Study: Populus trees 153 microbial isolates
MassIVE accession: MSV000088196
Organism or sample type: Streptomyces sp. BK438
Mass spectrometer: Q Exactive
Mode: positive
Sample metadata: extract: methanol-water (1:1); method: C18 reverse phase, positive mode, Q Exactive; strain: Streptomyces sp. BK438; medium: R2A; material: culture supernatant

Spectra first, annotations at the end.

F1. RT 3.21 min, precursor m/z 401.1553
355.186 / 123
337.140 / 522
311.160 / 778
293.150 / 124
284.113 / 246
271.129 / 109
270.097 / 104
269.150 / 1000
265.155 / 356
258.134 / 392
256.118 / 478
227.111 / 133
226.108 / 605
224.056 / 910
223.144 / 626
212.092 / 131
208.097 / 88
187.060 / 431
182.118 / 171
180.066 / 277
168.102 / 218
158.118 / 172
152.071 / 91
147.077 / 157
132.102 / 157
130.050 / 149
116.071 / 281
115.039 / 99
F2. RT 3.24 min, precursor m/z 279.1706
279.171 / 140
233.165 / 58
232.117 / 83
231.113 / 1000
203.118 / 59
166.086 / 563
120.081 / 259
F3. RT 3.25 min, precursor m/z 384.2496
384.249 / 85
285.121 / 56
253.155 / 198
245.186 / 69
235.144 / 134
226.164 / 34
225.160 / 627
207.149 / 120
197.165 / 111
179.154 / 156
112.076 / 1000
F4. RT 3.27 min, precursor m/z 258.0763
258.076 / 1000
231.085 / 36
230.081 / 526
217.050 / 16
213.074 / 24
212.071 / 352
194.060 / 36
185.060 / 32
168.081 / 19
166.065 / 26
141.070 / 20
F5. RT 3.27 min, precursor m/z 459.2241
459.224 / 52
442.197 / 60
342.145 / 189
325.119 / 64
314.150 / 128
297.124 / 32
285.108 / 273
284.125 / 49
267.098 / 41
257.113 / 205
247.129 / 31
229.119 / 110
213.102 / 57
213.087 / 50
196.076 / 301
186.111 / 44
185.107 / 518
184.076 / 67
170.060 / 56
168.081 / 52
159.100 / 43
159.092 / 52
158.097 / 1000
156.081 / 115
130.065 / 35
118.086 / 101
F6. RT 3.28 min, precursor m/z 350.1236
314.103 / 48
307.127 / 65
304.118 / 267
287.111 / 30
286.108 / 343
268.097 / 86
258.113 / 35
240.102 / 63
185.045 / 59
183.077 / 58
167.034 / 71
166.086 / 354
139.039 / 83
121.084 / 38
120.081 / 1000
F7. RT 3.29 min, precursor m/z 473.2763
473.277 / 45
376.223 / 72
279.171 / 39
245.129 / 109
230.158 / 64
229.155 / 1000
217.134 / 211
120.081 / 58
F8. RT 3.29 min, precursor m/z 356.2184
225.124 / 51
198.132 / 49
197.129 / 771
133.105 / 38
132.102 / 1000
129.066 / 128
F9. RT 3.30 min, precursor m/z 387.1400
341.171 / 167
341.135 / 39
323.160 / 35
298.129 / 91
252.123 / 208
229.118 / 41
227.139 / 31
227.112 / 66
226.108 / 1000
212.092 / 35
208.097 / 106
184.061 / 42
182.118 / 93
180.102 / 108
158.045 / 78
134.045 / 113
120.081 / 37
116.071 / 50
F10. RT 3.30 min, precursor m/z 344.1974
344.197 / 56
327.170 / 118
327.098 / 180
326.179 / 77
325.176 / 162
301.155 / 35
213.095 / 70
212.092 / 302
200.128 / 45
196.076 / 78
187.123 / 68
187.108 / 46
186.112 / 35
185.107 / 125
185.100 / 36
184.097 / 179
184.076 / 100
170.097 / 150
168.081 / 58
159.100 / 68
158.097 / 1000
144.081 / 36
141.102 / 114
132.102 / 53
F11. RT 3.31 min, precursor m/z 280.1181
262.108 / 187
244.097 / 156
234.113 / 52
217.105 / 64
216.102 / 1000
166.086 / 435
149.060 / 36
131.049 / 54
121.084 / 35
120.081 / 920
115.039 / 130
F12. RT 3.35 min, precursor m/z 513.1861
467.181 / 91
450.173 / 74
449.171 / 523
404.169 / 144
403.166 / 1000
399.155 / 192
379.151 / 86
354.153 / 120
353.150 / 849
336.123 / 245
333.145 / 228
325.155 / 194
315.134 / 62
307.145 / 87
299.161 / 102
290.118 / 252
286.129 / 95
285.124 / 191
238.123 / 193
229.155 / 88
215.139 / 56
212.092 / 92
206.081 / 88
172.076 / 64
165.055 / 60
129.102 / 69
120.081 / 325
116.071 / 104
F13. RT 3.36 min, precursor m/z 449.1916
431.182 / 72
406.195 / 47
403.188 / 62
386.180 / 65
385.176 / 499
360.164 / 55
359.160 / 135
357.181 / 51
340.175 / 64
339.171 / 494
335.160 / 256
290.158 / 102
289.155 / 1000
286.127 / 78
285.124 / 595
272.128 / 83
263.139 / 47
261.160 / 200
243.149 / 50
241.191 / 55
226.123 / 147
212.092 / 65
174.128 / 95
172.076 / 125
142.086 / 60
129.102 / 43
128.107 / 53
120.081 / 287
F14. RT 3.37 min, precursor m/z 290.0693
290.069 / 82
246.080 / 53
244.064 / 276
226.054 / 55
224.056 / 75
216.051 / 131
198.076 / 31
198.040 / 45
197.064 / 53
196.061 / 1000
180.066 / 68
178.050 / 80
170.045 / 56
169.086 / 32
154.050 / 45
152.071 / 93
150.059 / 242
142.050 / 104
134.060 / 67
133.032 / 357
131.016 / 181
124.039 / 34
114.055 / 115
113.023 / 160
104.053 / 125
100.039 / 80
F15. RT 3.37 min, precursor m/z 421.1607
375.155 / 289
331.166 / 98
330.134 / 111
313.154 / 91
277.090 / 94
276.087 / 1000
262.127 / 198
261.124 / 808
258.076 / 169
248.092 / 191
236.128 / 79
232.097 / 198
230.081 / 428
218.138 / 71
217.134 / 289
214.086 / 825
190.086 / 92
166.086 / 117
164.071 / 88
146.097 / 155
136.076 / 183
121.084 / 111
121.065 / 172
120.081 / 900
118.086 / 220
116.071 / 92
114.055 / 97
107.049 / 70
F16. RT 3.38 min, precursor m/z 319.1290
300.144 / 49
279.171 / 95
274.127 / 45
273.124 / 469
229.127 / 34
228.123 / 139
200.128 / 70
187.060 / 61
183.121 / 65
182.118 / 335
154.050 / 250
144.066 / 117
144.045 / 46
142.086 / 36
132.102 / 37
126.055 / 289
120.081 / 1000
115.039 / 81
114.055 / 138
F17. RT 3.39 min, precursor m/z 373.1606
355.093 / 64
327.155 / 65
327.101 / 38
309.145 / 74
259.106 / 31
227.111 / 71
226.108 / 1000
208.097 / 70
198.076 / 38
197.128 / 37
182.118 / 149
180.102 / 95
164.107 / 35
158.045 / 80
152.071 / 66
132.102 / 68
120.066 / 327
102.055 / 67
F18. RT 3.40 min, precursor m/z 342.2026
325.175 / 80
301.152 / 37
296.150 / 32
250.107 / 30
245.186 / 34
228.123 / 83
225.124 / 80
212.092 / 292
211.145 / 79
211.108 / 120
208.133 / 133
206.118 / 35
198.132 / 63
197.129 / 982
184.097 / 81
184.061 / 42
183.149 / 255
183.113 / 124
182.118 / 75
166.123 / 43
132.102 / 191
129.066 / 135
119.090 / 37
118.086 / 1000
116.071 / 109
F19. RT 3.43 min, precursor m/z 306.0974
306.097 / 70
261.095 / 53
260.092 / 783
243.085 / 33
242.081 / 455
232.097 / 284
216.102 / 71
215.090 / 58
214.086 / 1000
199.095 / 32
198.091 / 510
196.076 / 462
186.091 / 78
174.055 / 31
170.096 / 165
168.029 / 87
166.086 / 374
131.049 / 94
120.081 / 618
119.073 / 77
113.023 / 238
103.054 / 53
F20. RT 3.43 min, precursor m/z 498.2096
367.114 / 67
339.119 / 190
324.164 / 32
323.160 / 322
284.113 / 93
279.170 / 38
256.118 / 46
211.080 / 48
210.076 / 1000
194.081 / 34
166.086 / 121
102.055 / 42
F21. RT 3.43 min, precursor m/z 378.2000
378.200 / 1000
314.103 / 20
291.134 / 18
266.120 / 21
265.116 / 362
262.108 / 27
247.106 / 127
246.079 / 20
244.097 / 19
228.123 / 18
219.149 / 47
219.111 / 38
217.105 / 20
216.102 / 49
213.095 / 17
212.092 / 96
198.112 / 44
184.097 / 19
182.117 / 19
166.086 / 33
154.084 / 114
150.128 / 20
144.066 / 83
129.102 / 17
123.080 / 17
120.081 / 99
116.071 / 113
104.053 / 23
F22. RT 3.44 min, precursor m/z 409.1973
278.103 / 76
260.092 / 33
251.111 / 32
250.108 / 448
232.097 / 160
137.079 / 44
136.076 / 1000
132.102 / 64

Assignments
F1 (401.1553): Ion C17H25N2O9+, likely [M+H]+ of C17H24N2O9; structure open.
Assigned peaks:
  337.140 = C16H21N2O6+
  311.160 = C15H23N2O5+
  293.150 = C15H21N2O4+
  284.113 = C13H18NO6+
  271.129 = C12H19N2O5+
  270.097 = C12H16NO6+
  269.150 = C13H21N2O4+
  265.155 = C14H21N2O3+
  258.134 = C12H20NO5+
  256.118 = C12H18NO5+
  226.108 = C11H16NO4+
  224.056 = C10H10NO5+
  223.144 = C12H19N2O2+
  212.092 = C10H14NO4+
  208.097 = C11H14NO3+
  187.060 = C8H11O5+
  182.118 = C10H16NO2+
  180.066 = C9H10NO3+
  168.102 = C9H14NO2+
  158.118 = C8H16NO2+
  152.071 = C8H10NO2+
  147.077 = C5H11N2O3+
  132.102 = C6H14NO2+
  130.050 = C5H8NO3+
  116.071 = C5H10NO2+
  115.039 = C5H7O3+
F2 (279.1706): Ion formula C15H23N2O3+; adduct and structure open. Likely class: Carboxylic acids and derivatives.
Assigned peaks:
  279.171 = C15H23N2O3+ (precursor)
  233.165 = C14H21N2O+
  231.113 = C13H15N2O2+
  203.118 = C12H15N2O+
  166.086 = C9H12NO2+
F3 (384.2496): Ion C19H34N3O5+, likely [M+H]+ of C19H33N3O5; structure open.
Assigned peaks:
  384.249 = C19H34N3O5+ (precursor)
  253.155 = C13H21N2O3+
  245.186 = C12H25N2O3+
  235.144 = C13H19N2O2+
  225.160 = C12H21N2O2+
  207.149 = C12H19N2O+
  197.165 = C11H21N2O+
  179.154 = C11H19N2+
  112.076 = C6H10NO+
F4 (258.0763): Ion C14H12NO4+, likely [M+H]+ of C14H11NO4; structure open.
Assigned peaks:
  258.076 = C14H12NO4+ (precursor)
  230.081 = C13H12NO3+
  212.071 = C13H10NO2+
  194.060 = C13H8NO+
  185.060 = C12H9O2+
  166.065 = C12H8N+
F5 (459.2241): Ion C23H31N4O6+, likely [M+H]+ of C23H30N4O6; structure open.
Assigned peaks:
  459.224 = C23H31N4O6+ (precursor)
  442.197 = C23H28N3O6+
  342.145 = C18H20N3O4+
  325.119 = C18H17N2O4+
  314.150 = C17H20N3O3+
  285.108 = C12H17N2O6+
  284.125 = C12H18N3O5+
  267.098 = C12H15N2O5+
  257.113 = C11H17N2O5+
  229.119 = C10H17N2O4+
  213.102 = C13H13N2O+
  213.087 = C9H13N2O4+
  196.076 = C13H10NO+
  185.107 = C12H13N2+
  184.076 = C12H10NO+
  170.060 = C11H8NO+
  168.081 = C12H10N+
  159.092 = C10H11N2+
  158.097 = C11H12N+
  156.081 = C11H10N+
  118.086 = C5H12NO2+
F6 (350.1236): Ion C17H20NO7+, likely [M+H]+ of C17H19NO7; structure open. Likely class: Carboxylic acids and derivatives.
Assigned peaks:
  314.103 = C17H16NO5+
  304.118 = C16H18NO5+
  286.108 = C16H16NO4+
  268.097 = C16H14NO3+
  240.102 = C15H14NO2+
  185.045 = C8H9O5+
  167.034 = C8H7O4+
  166.086 = C9H12NO2+
  139.039 = C7H7O3+
F7 (473.2763): Ion C25H37N4O5+, likely [M+H]+ of C25H36N4O5; structure open. Likely class: Polypeptides.
Assigned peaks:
  473.277 = C25H37N4O5+ (precursor)
  376.223 = C20H30N3O4+
  245.129 = C14H17N2O2+
  229.155 = C11H21N2O3+
  217.134 = C13H17N2O+
Chance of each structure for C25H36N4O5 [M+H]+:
  CCC(C)C(NC(=O)C1CCCN1C(=O)C(Cc1ccccc1)NC(=O)C1CCCN1)C(=O)O (in silico) 0.19
  CC(C)CC(NC(=O)C1CCCN1C(=O)C(Cc1ccccc1)NC(=O)C1CCCN1)C(=O)O (in silico) 0.03
  none of these 0.78
F8 (356.2184): Ion C17H30N3O5+, likely [M+H]+ of C17H29N3O5; structure open.
Assigned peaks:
  225.124 = C11H17N2O3+
  197.129 = C10H17N2O2+
  132.102 = C6H14NO2+
  129.066 = C5H9N2O2+
F9 (387.1400): Level 4: C16H22N2O9 | [M+H]+.
Assigned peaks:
  298.129 = C14H20NO6+
  252.123 = C13H18NO4+
  229.118 = C10H17N2O4+
  226.108 = C11H16NO4+
  208.097 = C11H14NO3+
  184.061 = C8H10NO4+
  182.118 = C10H16NO2+
  180.102 = C10H14NO2+
  158.045 = C6H8NO4+
  134.045 = C4H8NO4+
  116.071 = C5H10NO2+
F10 (344.1974): Ion C19H26N3O3+, likely [M+H]+ of C19H25N3O3; structure open.
Assigned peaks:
  344.197 = C19H26N3O3+ (precursor)
  327.170 = C19H23N2O3+
  200.128 = C10H18NO3+
  196.076 = C13H10NO+
  187.123 = C12H15N2+
  187.108 = C8H15N2O3+
  185.107 = C12H13N2+
  184.097 = C9H14NO3+
  184.076 = C12H10NO+
  170.097 = C12H12N+
  168.081 = C12H10N+
  158.097 = C11H12N+
  141.102 = C7H13N2O+
  132.102 = C6H14NO2+
F11 (280.1181): Ion C14H18NO5+, likely [M+H]+ of C14H17NO5; structure open.
Assigned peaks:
  262.108 = C14H16NO4+
  244.097 = C14H14NO3+
  234.113 = C13H16NO3+
  216.102 = C13H14NO2+
  166.086 = C9H12NO2+
  131.049 = C9H7O+
  115.039 = C5H7O3+
Chance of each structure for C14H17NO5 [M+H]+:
  5-[[(1S)-1-carboxy-2-phenylethyl]amino]-5-oxopentanoic acid, O=C(O)CCCC(=O)NC(Cc1ccccc1)C(=O)O 0.14
  CC(CC(=O)NC(Cc1ccccc1)C(=O)O)C(=O)O (in silico) 0.04
  CC(CC(=O)O)C(=O)NC(Cc1ccccc1)C(=O)O (in silico) 0.04
  none of these 0.78
F12 (513.1861): Ion C26H29N2O9+, likely [M+H]+ of C26H28N2O9; structure open. Likely class: Carboxylic acids and derivatives.
Assigned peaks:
  467.181 = C25H27N2O7+
  449.171 = C25H25N2O6+
  403.166 = C24H23N2O4+
  399.155 = C21H23N2O6+
  379.151 = C18H23N2O7+
  353.150 = C20H21N2O4+
  336.123 = C20H18NO4+
  333.145 = C17H21N2O5+
  325.155 = C19H21N2O3+
  315.134 = C17H19N2O4+
  307.145 = C19H19N2O2+
  299.161 = C14H23N2O5+
  290.118 = C19H16NO2+
  285.124 = C16H17N2O3+
  238.123 = C16H16NO+
  229.155 = C11H21N2O3+
  215.139 = C10H19N2O3+
  212.092 = C10H14NO4+
  206.081 = C11H12NO3+
  172.076 = C11H10NO+
  165.055 = C9H9O3+
  116.071 = C5H10NO2+
F13 (449.1916): Ion C22H29N2O8+, likely [M+H]+ of C22H28N2O8; structure open.
Assigned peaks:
  431.182 = C22H27N2O7+
  403.188 = C21H27N2O6+
  385.176 = C21H25N2O5+
  359.160 = C19H23N2O5+
  357.181 = C20H25N2O4+
  339.171 = C20H23N2O3+
  335.160 = C17H23N2O5+
  289.155 = C16H21N2O3+
  285.124 = C16H17N2O3+
  272.128 = C16H18NO3+
  263.139 = C14H19N2O3+
  261.160 = C15H21N2O2+
  243.149 = C15H19N2O+
  226.123 = C15H16NO+
  212.092 = C10H14NO4+
  174.128 = C12H16N+
  172.076 = C11H10NO+
  142.086 = C7H12NO2+
  128.107 = C7H14NO+
F14 (290.0693): Ion C11H16NO6S+, likely [M+H]+ of C11H15NO6S; structure open.
Assigned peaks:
  290.069 = C11H16NO6S+ (precursor)
  246.080 = C10H16NO4S+
  244.064 = C10H14NO4S+
  226.054 = C10H12NO3S+
  224.056 = C10H10NO5+
  216.051 = C8H10NO6+
  198.040 = C8H8NO5+
  196.061 = C9H10NO4+
  180.066 = C9H10NO3+
  178.050 = C9H8NO3+
  170.045 = C7H8NO4+
  154.050 = C7H8NO3+
  152.071 = C8H10NO2+
  150.059 = C5H12NO2S+
  142.050 = C6H8NO3+
  134.060 = C8H8NO+
  133.032 = C5H9O2S+
  131.016 = C5H7O2S+
  114.055 = C5H8NO2+
  113.023 = C5H5O3+
  104.053 = C4H10NS+
  100.039 = C4H6NO2+
F15 (421.1607): Ion C20H25N2O8+, likely [M+H]+ of C20H24N2O8; structure open.
Assigned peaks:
  375.155 = C19H23N2O6+
  331.166 = C18H23N2O4+
  330.134 = C18H20NO5+
  313.154 = C18H21N2O3+
  276.087 = C14H14NO5+
  261.124 = C14H17N2O3+
  258.076 = C14H12NO4+
  248.092 = C13H14NO4+
  236.128 = C13H18NO3+
  232.097 = C13H14NO3+
  230.081 = C13H12NO3+
  217.134 = C13H17N2O+
  214.086 = C13H12NO2+
  190.086 = C11H12NO2+
  166.086 = C9H12NO2+
  164.071 = C9H10NO2+
  146.097 = C10H12N+
  136.076 = C8H10NO+
  121.065 = C8H9O+
  118.086 = C5H12NO2+
  116.071 = C5H10NO2+
  114.055 = C5H8NO2+
  107.049 = C7H7O+
F16 (319.1290): Ion C16H19N2O5+, likely [M+H]+ of C16H18N2O5; structure open.
Assigned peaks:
  273.124 = C15H17N2O3+
  187.060 = C8H11O5+
  182.118 = C10H16NO2+
  154.050 = C7H8NO3+
  144.066 = C6H10NO3+
  144.045 = C9H6NO+
  126.055 = C6H8NO2+
  115.039 = C5H7O3+
  114.055 = C5H8NO2+
F17 (373.1606): Ion C16H25N2O8+, likely [M+H]+ of C16H24N2O8; structure open. Likely class: Carboxylic acids and derivatives.
Assigned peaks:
  327.155 = C15H23N2O6+
  309.145 = C15H21N2O5+
  226.108 = C11H16NO4+
  208.097 = C11H14NO3+
  182.118 = C10H16NO2+
  180.102 = C10H14NO2+
  158.045 = C6H8NO4+
  152.071 = C8H10NO2+
  132.102 = C6H14NO2+
  102.055 = C4H8NO2+
F18 (342.2026): Ion C16H28N3O5+, likely [M+H]+ of C16H27N3O5; structure open.
Assigned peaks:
  325.175 = C16H25N2O5+
  228.123 = C11H18NO4+
  225.124 = C11H17N2O3+
  212.092 = C10H14NO4+
  211.145 = C11H19N2O2+
  211.108 = C10H15N2O3+
  208.133 = C12H18NO2+
  197.129 = C10H17N2O2+
  184.097 = C9H14NO3+
  184.061 = C8H10NO4+
  183.149 = C10H19N2O+
  183.113 = C9H15N2O2+
  182.118 = C10H16NO2+
  166.123 = C10H16NO+
  132.102 = C6H14NO2+
  129.066 = C5H9N2O2+
  118.086 = C5H12NO2+
  116.071 = C5H10NO2+
F19 (306.0974): Ion formula C15H16NO6+; adduct and structure open.
Assigned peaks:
  306.097 = C15H16NO6+ (precursor)
  260.092 = C14H14NO4+
  242.081 = C14H12NO3+
  232.097 = C13H14NO3+
  216.102 = C13H14NO2+
  214.086 = C13H12NO2+
  198.091 = C13H12NO+
  196.076 = C13H10NO+
  186.091 = C12H12NO+
  170.096 = C12H12N+
  168.029 = C7H6NO4+
  166.086 = C9H12NO2+
  131.049 = C9H7O+
  113.023 = C5H5O3+
  103.054 = C8H7+
F20 (498.2096): Unassigned.
F21 (378.2000): Ion C17H29N3NaO5+, likely [M+Na]+ of C17H29N3O5; structure open.
Assigned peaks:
  378.200 = C17H29N3NaO5+ (precursor)
  291.134 = C15H19N2O4+
  265.116 = C11H18N2NaO4+
  262.108 = C14H16NO4+
  247.106 = C11H16N2NaO3+
  244.097 = C14H14NO3+
  228.123 = C11H18NO4+
  219.149 = C13H19N2O+
  219.111 = C10H16N2NaO2+
  212.092 = C10H14NO4+
  198.112 = C10H16NO3+
  184.097 = C9H14NO3+
  182.117 = C10H16NO2+
  166.086 = C9H12NO2+
  154.084 = C6H13NNaO2+
  150.128 = C10H16N+
  144.066 = C6H10NO3+
  123.080 = C8H11O+
  116.071 = C5H10NO2+
F22 (409.1973): Ion C20H29N2O7+, likely [M+H]+ of C20H28N2O7; structure open.
Assigned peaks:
  278.103 = C14H16NO5+
  250.108 = C13H16NO4+
  232.097 = C13H14NO3+
  136.076 = C8H10NO+
  132.102 = C6H14NO2+
